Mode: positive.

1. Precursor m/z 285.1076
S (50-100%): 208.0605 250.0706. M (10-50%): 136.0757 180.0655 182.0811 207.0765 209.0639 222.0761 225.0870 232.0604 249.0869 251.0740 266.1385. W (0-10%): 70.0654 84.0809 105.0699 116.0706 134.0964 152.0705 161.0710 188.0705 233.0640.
Ion formula C12H17N2O6+; adduct and structure open. tR 0.7 min.
Peak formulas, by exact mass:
70.0654 = C4H8N+
84.0809 = C5H10N+
105.0699 = C8H9+
116.0706 = C5H10NO2+
134.0964 = C9H12N+
136.0757 = C8H10NO+
152.0705 = C8H10NO2+
161.0710 = C9H9N2O+
180.0655 = C9H10NO3+
182.0811 = C9H12NO3+
188.0705 = C11H10NO2+ loss of CH7NO4
207.0765 = C10H11N2O3+ loss of C2H6O3
208.0605 = C10H10NO4+ loss of C2H7NO2
222.0761 = C11H12NO4+ loss of CH5NO2
225.0870 = C10H13N2O4+ loss of C2H4O2
232.0604 = C12H10NO4+ loss of 2 H2O + NH3
249.0869 = C12H13N2O4+ loss of 2 H2O
250.0706 = C12H12NO5+ loss of H2O + NH3

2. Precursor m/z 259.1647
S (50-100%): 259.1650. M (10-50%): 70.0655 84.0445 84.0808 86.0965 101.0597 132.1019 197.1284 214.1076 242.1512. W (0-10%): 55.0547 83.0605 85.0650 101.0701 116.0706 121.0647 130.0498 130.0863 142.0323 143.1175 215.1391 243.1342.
Ion formula C12H23N2O4+; adduct and structure open. Class: Carboxylic acids and derivatives. tR 0.7 min.
Peak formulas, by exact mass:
55.0547 = C4H7+
70.0655 = C4H8N+
83.0605 = C4H7N2+
84.0445 = C4H6NO+
84.0808 = C5H10N+
85.0650 = C5H9O+
86.0965 = C5H12N+
101.0597 = C5H9O2+
101.0701 = C4H9N2O+
116.0706 = C5H10NO2+
121.0647 = C8H9O+
130.0498 = C5H8NO3+
130.0863 = C6H12NO2+
132.1019 = C6H14NO2+
143.1175 = C7H15N2O+
197.1284 = C10H17N2O2+ loss of C2H6O2
214.1076 = C10H16NO4+ loss of C2H7N
215.1391 = C10H19N2O3+ loss of C2H4O
243.1342 = C11H19N2O4+ loss of CH4
259.1650 = C12H23N2O4+ precursor

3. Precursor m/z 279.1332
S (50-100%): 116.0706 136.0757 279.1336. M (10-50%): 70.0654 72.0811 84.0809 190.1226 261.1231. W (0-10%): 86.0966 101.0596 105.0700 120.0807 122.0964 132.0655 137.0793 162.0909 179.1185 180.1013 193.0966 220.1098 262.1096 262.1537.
Level 3: C14H18N2O4 | [M+H]+ | tyrosyl-proline or isomer | NC(Cc1ccc(O)cc1)C(=O)N1CCCC1C(=O)O. Class: Organic acids and derivatives > Carboxylic acids and derivatives. tR 0.7 min.
Peak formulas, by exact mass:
70.0654 = C4H8N+
72.0811 = C4H10N+
84.0809 = C5H10N+
86.0966 = C5H12N+
116.0706 = C5H10NO2+
120.0807 = C8H10N+
132.0655 = C5H10NO3+
136.0757 = C8H10NO+
279.1336 = C14H19N2O4+ precursor

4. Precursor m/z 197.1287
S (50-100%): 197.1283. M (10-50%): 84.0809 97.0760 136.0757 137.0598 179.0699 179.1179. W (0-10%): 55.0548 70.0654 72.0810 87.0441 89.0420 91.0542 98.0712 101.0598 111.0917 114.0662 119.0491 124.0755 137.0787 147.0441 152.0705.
Ion formula C10H17N2O2+; adduct and structure open. tR 0.7 min.
Peak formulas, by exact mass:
55.0548 = C4H7+
70.0654 = C4H8N+
72.0810 = C4H10N+
84.0809 = C5H10N+
87.0441 = C4H7O2+
91.0542 = C7H7+
97.0760 = C5H9N2+
101.0598 = C5H9O2+ loss of C5H8N2
111.0917 = C6H11N2+ loss of C4H6O2
119.0491 = C8H7O+ loss of C2H10N2O
124.0755 = C7H10NO+ loss of C3H7NO
136.0757 = C8H10NO+ loss of C2H7NO
137.0598 = C8H9O2+ loss of C2H8N2
152.0705 = C8H10NO2+ loss of C2H7N
179.1179 = C10H15N2O+ loss of H2O
197.1283 = C10H17N2O2+ precursor

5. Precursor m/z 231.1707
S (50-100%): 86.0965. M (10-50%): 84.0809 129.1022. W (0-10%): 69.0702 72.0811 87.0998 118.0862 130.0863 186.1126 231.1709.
Ion C11H23N2O3+, likely [M+H]+ of C11H22N2O3; structure open. Class: Carboxylic acids and derivatives. tR 0.7 min.
Peak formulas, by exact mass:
69.0702 = C5H9+
84.0809 = C5H10N+
86.0965 = C5H12N+
129.1022 = C6H13N2O+
130.0863 = C6H12NO2+
231.1709 = C11H23N2O3+ precursor

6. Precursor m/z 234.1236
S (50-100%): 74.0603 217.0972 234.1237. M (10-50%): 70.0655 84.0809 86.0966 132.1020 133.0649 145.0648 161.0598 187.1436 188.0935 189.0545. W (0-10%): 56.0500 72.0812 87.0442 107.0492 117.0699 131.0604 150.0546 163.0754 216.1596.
Ion formula C12H16N3O2+; adduct and structure open. tR 0.7 min.
Peak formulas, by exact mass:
56.0500 = C3H6N+
70.0655 = C4H8N+
72.0812 = C4H10N+
74.0603 = C3H8NO+
84.0809 = C5H10N+
86.0966 = C5H12N+
87.0442 = C4H7O2+
107.0492 = C7H7O+
117.0699 = C9H9+
131.0604 = C8H7N2+
133.0649 = C9H9O+
145.0648 = C10H9O+ loss of C2H7N3O
150.0546 = C8H8NO2+ loss of C4H8N2
161.0598 = C10H9O2+ loss of C2H7N3
163.0754 = C10H11O2+ loss of C2H5N3
188.0935 = C11H12N2O+•
217.0972 = C12H13N2O2+ loss of NH3
234.1237 = C12H16N3O2+ precursor

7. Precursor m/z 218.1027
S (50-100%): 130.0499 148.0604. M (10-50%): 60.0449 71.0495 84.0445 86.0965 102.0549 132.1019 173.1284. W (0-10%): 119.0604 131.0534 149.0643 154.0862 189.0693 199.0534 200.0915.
Ion C9H16NO5+, likely [M+H]+ of C9H15NO5; structure open. Class: Carboxylic acids and derivatives. tR 0.7 min.
Peak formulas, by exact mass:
60.0449 = C2H6NO+
71.0495 = C4H7O+
84.0445 = C4H6NO+
86.0965 = C5H12N+
102.0549 = C4H8NO2+
130.0499 = C5H8NO3+ loss of C4H8O2
132.1019 = C6H14NO2+ loss of C3H2O3
148.0604 = C5H10NO4+ loss of C4H6O
154.0862 = C8H12NO2+ loss of CH2O2 + H2O
200.0915 = C9H14NO4+ loss of H2O
Candidates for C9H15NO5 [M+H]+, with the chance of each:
42% 2-(butanoylamino)pentanedioic acid, CCCC(=O)NC(CCC(=O)O)C(=O)O
58% other

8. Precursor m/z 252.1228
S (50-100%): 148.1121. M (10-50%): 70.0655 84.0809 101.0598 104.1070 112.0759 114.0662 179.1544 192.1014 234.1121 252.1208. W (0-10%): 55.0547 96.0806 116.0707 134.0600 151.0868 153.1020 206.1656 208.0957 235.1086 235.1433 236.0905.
Ion C13H18NO4+, likely [M+H]+ of C13H17NO4; structure open. tR 0.7 min.
Peak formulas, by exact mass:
55.0547 = C4H7+
70.0655 = C4H8N+
84.0809 = C5H10N+
96.0806 = C6H10N+
101.0598 = C5H9O2+
104.1070 = C5H14NO+
112.0759 = C6H10NO+
134.0600 = C8H8NO+
148.1121 = C10H14N+
192.1014 = C11H14NO2+ loss of C2H4O2
208.0957 = C11H14NO3+ loss of C2H4O
234.1121 = C13H16NO3+ loss of H2O
236.0905 = C12H14NO4+ loss of CH4
252.1208 = C13H18NO4+ precursor

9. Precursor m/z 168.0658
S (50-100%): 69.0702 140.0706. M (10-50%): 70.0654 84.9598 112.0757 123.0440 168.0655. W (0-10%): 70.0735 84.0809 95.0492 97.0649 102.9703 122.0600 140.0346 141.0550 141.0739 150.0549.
Ion formula C8H10NO3+; adduct and structure open. tR 0.7 min.
Peak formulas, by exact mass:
69.0702 = C5H9+ loss of C3HNO3
70.0654 = C4H8N+ loss of C4H2O3
95.0492 = C6H7O+ loss of C2H3NO2
97.0649 = C6H9O+ loss of C2HNO2
112.0757 = C6H10NO+ loss of C2O2
122.0600 = C7H8NO+ loss of CH2O2
123.0440 = C7H7O2+ loss of CH3NO
140.0706 = C7H10NO2+ loss of CO
150.0549 = C8H8NO2+ loss of H2O
168.0655 = C8H10NO3+ precursor

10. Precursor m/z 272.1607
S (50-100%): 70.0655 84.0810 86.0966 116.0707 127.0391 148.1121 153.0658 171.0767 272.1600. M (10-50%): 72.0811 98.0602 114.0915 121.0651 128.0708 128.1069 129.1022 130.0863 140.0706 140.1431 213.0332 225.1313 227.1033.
Best ion formula, uncertain: C12H22N3O4+. tR 0.8 min.
Peak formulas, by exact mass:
70.0655 = C4H8N+
72.0811 = C4H10N+
84.0810 = C5H10N+
86.0966 = C5H12N+
98.0602 = C5H8NO+
114.0915 = C6H12NO+
116.0707 = C5H10NO2+
121.0651 = C8H9O+
127.0391 = C6H7O3+
128.0708 = C6H10NO2+
128.1069 = C7H14NO+
129.1022 = C6H13N2O+
130.0863 = C6H12NO2+
140.0706 = C7H10NO2+
140.1431 = C9H18N+
148.1121 = C10H14N+
153.0658 = C7H9N2O2+
171.0767 = C7H11N2O3+
227.1033 = C10H15N2O4+ loss of C2H7N
272.1600 = C12H22N3O4+ precursor

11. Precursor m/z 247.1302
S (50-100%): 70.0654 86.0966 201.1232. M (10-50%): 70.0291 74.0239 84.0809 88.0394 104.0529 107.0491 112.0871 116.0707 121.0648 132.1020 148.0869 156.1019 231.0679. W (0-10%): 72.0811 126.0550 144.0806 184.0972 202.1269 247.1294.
Ion C10H19N2O5+, likely [M+H]+ of C10H18N2O5; structure open. Class: Carboxylic acids and derivatives. tR 0.8 min.
Peak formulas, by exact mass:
70.0291 = C3H4NO+
70.0654 = C4H8N+
72.0811 = C4H10N+
74.0239 = C2H4NO2+
84.0809 = C5H10N+
86.0966 = C5H12N+
88.0394 = C3H6NO2+
107.0491 = C7H7O+
116.0707 = C5H10NO2+
121.0648 = C8H9O+
126.0550 = C6H8NO2+
132.1020 = C6H14NO2+
156.1019 = C8H14NO2+ loss of C2H5NO3
184.0972 = C9H14NO3+ loss of CH5NO2
201.1232 = C9H17N2O3+ loss of CH2O2
247.1294 = C10H19N2O5+ precursor
Candidates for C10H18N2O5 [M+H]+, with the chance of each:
10% Asp-Ile, CCC(C)C(NC(=O)C(N)CC(=O)O)C(=O)O
6% aspartylleucine, CC(C)CC(NC(=O)C(N)CC(=O)O)C(=O)O
84% other

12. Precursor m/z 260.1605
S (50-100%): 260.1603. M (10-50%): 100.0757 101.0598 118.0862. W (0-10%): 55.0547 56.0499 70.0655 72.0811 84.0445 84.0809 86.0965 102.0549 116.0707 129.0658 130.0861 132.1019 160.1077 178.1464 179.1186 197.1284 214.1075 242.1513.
Ion formula C11H22N3O4+; adduct and structure open. tR 0.9 min.
Peak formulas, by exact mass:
55.0547 = C4H7+
56.0499 = C3H6N+
70.0655 = C4H8N+
72.0811 = C4H10N+
84.0445 = C4H6NO+
84.0809 = C5H10N+
86.0965 = C5H12N+
100.0757 = C5H10NO+
101.0598 = C5H9O2+
102.0549 = C4H8NO2+
116.0707 = C5H10NO2+
118.0862 = C5H12NO2+
129.0658 = C5H9N2O2+
130.0861 = C6H12NO2+
132.1019 = C6H14NO2+
160.1077 = C6H14N3O2+
179.1186 = C10H15N2O+ loss of CH7NO3
197.1284 = C10H17N2O2+ loss of CH5NO2
214.1075 = C10H16NO4+ loss of CH6N2
260.1603 = C11H22N3O4+ precursor

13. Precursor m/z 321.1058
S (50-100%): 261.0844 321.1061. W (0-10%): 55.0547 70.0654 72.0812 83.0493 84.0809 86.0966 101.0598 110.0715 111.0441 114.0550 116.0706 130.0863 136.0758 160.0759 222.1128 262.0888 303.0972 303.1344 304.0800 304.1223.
Ion formula C13H18N2NaO6+; adduct and structure open. This ion alone may not settle the call. tR 0.9 min.
Peak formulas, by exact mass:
70.0654 = C4H8N+
72.0812 = C4H10N+
84.0809 = C5H10N+
86.0966 = C5H12N+
116.0706 = C5H10NO2+
160.0759 = C10H10NO+
222.1128 = C12H16NO3+ loss of CH2NNaO3
261.0844 = C11H14N2NaO4+ loss of C2H4O2
321.1061 = C13H18N2NaO6+ precursor

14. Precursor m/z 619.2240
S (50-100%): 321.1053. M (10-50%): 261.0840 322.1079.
Unknown. tR 0.9 min.

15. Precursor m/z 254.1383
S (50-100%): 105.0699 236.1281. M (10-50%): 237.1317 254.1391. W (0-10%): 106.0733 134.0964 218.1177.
Level 3: related to the [M+H]+ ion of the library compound, OCC(O)C(O)C(O)CNCCc1ccccc1, with -H2 (-2.0157 Da). Likely C13H19NO4, observed as [M+H]+. Probably two fewer hydrogens (one more ring or double bond); the site is not known. The formula is firmer than the structure. tR 0.9 min.
Peak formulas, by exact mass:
105.0699 = C8H9+
134.0964 = C9H12N+
218.1177 = C13H16NO2+ loss of 2 H2O
236.1281 = C13H18NO3+ loss of H2O
254.1391 = C13H20NO4+ precursor

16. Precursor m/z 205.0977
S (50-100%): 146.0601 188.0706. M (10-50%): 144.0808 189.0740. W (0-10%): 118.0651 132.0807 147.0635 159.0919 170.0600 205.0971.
C11H12N2O2, seen as [M+H]+. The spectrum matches Tryptophan, NC(Cc1c[nH]c2ccccc12)C(=O)O (MSI level 2). Alternative with the same formula: O=C(O)CNCc1c[nH]c2ccccc12. (Organoheterocyclic compounds / Indoles and derivatives). tR 0.9 min.
Peak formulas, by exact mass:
118.0651 = C8H8N+ loss of C3H5NO2
132.0807 = C9H10N+ loss of C2H3NO2
144.0808 = C10H10N+ loss of CH3NO2
146.0601 = C9H8NO+ loss of C2H5NO
159.0919 = C10H11N2+ loss of CH2O2
170.0600 = C11H8NO+ loss of H2O + NH3
188.0706 = C11H10NO2+ loss of NH3
205.0971 = C11H13N2O2+ precursor

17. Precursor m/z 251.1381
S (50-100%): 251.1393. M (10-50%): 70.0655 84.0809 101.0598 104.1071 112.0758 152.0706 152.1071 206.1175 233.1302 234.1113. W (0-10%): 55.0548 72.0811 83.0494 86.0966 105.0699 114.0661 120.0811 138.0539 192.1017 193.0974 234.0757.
Formula only (level 4): C13H18N2O3, [M+H]+. tR 0.9 min.
Peak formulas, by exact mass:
55.0548 = C4H7+
70.0655 = C4H8N+
72.0811 = C4H10N+
83.0494 = C5H7O+
84.0809 = C5H10N+
86.0966 = C5H12N+
101.0598 = C5H9O2+
104.1071 = C5H14NO+
105.0699 = C8H9+
112.0758 = C6H10NO+
120.0811 = C8H10N+
152.0706 = C8H10NO2+ loss of C5H9NO
152.1071 = C9H14NO+ loss of C4H5NO2
192.1017 = C11H14NO2+ loss of C2H5NO
193.0974 = C10H13N2O2+ loss of C3H6O
206.1175 = C12H16NO2+ loss of CH3NO
234.1113 = C13H16NO3+ loss of NH3
251.1393 = C13H19N2O3+ precursor

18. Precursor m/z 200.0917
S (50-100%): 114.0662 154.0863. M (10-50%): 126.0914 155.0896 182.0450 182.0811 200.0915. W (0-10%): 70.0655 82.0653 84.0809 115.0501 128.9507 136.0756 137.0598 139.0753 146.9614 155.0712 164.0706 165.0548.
Ion formula C9H14NO4+; adduct and structure open. tR 1.0 min.
Peak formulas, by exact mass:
82.0653 = C5H8N+
84.0809 = C5H10N+
126.0914 = C7H12NO+ loss of C2H2O3
136.0756 = C8H10NO+ loss of CH2O2 + H2O
137.0598 = C8H9O2+ loss of CH5NO2
139.0753 = C8H11O2+ loss of CH3NO2
154.0863 = C8H12NO2+ loss of CH2O2
182.0811 = C9H12NO3+ loss of H2O
200.0915 = C9H14NO4+ precursor
Candidates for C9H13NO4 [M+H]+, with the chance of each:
14% 1-(2-oxopropanoyl)piperidine-2-carboxylic acid, CC(=O)C(=O)N1CCCCC1C(=O)O
86% other

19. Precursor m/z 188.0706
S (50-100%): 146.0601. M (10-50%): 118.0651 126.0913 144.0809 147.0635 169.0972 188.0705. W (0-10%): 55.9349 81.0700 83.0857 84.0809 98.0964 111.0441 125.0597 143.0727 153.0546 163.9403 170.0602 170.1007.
Ion formula C11H10NO2+; adduct and structure open. Possibly formed in the source. tR 1.0 min.
Peak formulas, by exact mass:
118.0651 = C8H8N+ loss of C3H2O2
144.0809 = C10H10N+ loss of CO2
146.0601 = C9H8NO+ loss of C2H2O
170.0602 = C11H8NO+ loss of H2O
188.0705 = C11H10NO2+ precursor

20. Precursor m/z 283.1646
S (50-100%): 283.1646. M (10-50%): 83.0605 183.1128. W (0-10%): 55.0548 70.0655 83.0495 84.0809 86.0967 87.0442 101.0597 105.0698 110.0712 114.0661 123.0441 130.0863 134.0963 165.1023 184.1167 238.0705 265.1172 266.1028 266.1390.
Best ion formula, uncertain: C14H23N2O4+. tR 1.0 min.
Peak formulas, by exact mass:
55.0548 = C4H7+
70.0655 = C4H8N+
83.0495 = C5H7O+
83.0605 = C4H7N2+
84.0809 = C5H10N+
86.0967 = C5H12N+
87.0442 = C4H7O2+
101.0597 = C5H9O2+
105.0698 = C8H9+
123.0441 = C7H7O2+
130.0863 = C6H12NO2+
134.0963 = C9H12N+
165.1023 = C9H13N2O+
183.1128 = C9H15N2O2+
266.1390 = C14H20NO4+ loss of NH3
283.1646 = C14H23N2O4+ precursor

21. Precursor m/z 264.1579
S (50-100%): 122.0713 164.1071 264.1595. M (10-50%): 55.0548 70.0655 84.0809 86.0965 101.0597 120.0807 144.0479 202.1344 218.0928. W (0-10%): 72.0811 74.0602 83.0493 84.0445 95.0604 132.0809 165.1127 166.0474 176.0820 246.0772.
Ion formula C15H22NO3+; adduct and structure open. tR 1.0 min.
Peak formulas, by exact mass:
55.0548 = C4H7+
70.0655 = C4H8N+
72.0811 = C4H10N+
74.0602 = C3H8NO+
83.0493 = C5H7O+
84.0445 = C4H6NO+
84.0809 = C5H10N+
86.0965 = C5H12N+
101.0597 = C5H9O2+
120.0807 = C8H10N+
132.0809 = C9H10N+
164.1071 = C10H14NO+
202.1344 = C14H18O+•
218.0928 = C13H14O3+•
264.1595 = C15H22NO3+ precursor

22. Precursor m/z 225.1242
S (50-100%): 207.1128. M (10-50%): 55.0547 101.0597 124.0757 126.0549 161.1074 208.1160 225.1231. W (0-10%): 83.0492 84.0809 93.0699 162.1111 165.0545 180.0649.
Ion C11H17N2O3+, likely [M+H]+ of C11H16N2O3; structure open. tR 1.0 min.
Peak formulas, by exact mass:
55.0547 = C4H7+
83.0492 = C5H7O+
101.0597 = C5H9O2+
124.0757 = C7H10NO+
126.0549 = C6H8NO2+ loss of C5H9NO
161.1074 = C10H13N2+ loss of CH2O2 + H2O
165.0545 = C9H9O3+ loss of C2H8N2
180.0649 = C9H10NO3+ loss of C2H7N
207.1128 = C11H15N2O2+ loss of H2O
225.1231 = C11H17N2O3+ precursor

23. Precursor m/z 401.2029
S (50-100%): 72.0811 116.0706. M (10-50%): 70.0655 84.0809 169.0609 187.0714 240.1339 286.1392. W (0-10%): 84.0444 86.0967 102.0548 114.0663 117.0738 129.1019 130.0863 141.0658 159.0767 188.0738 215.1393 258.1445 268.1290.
Ion C17H29N4O7+, likely [M+H]+ of C17H28N4O7; structure open. tR 1.0 min.
Peak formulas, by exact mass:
70.0655 = C4H8N+
72.0811 = C4H10N+
84.0444 = C4H6NO+
84.0809 = C5H10N+
86.0967 = C5H12N+
116.0706 = C5H10NO2+
129.1019 = C6H13N2O+
159.0767 = C6H11N2O3+
169.0609 = C7H9N2O3+
187.0714 = C7H11N2O4+
240.1339 = C11H18N3O3+
258.1445 = C11H20N3O4+
268.1290 = C12H18N3O4+
286.1392 = C12H20N3O5+
Candidates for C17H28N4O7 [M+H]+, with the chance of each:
16% CC(C)C(NC(=O)CNC(=O)C(N)CCC(=O)O)C(=O)N1CCCC1C(=O)O (in silico)
84% other

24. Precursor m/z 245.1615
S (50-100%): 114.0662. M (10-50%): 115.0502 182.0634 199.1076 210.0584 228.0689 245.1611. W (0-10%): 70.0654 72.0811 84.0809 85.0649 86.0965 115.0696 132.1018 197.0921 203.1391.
Ion C10H21N4O3+, likely [M+H]+ of C10H20N4O3; structure open. Class: Carboxylic acids and derivatives. tR 1.0 min.
Peak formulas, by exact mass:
86.0965 = C5H12N+
114.0662 = C4H8N3O+
115.0502 = C4H7N2O2+
132.1018 = C6H14NO2+
199.1076 = C9H15N2O3+ loss of CH6N2
245.1611 = C10H21N4O3+ precursor
Candidates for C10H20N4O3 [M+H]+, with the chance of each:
16% CCC(C)C(NC(=O)CN(C)C(=N)N)C(=O)O
11% CC(C)CC(NC(=O)CN(C)C(=N)N)C(=O)O
73% other

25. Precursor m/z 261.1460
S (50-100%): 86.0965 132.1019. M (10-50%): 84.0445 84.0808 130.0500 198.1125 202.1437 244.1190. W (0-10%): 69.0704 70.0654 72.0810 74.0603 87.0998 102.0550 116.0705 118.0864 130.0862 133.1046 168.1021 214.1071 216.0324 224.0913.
Level 3: C11H20N2O5 | [M+H]+ | gamma-Glutamylleucine or isomer | CC(C)CC(NC(=O)CCC(N)C(=O)O)C(=O)O. (Organic acids and derivatives / Carboxylic acids and derivatives). tR 1.0 min.
Peak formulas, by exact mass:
84.0445 = C4H6NO+
86.0965 = C5H12N+
102.0550 = C4H8NO2+
130.0500 = C5H8NO3+
132.1019 = C6H14NO2+
198.1125 = C10H16NO3+ loss of CH5NO2
244.1190 = C11H18NO5+ loss of NH3

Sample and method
Organism or sample type: Mus musculus
MS platform: Q Exactive
Preparation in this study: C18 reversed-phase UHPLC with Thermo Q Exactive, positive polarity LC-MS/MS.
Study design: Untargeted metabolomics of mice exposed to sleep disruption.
Strain: C57BL/6N
Method: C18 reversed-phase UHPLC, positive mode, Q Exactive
Treatment: sleep disruption (group not specified)
Title: ONR MouseStudy
Keywords: Sleep disruption
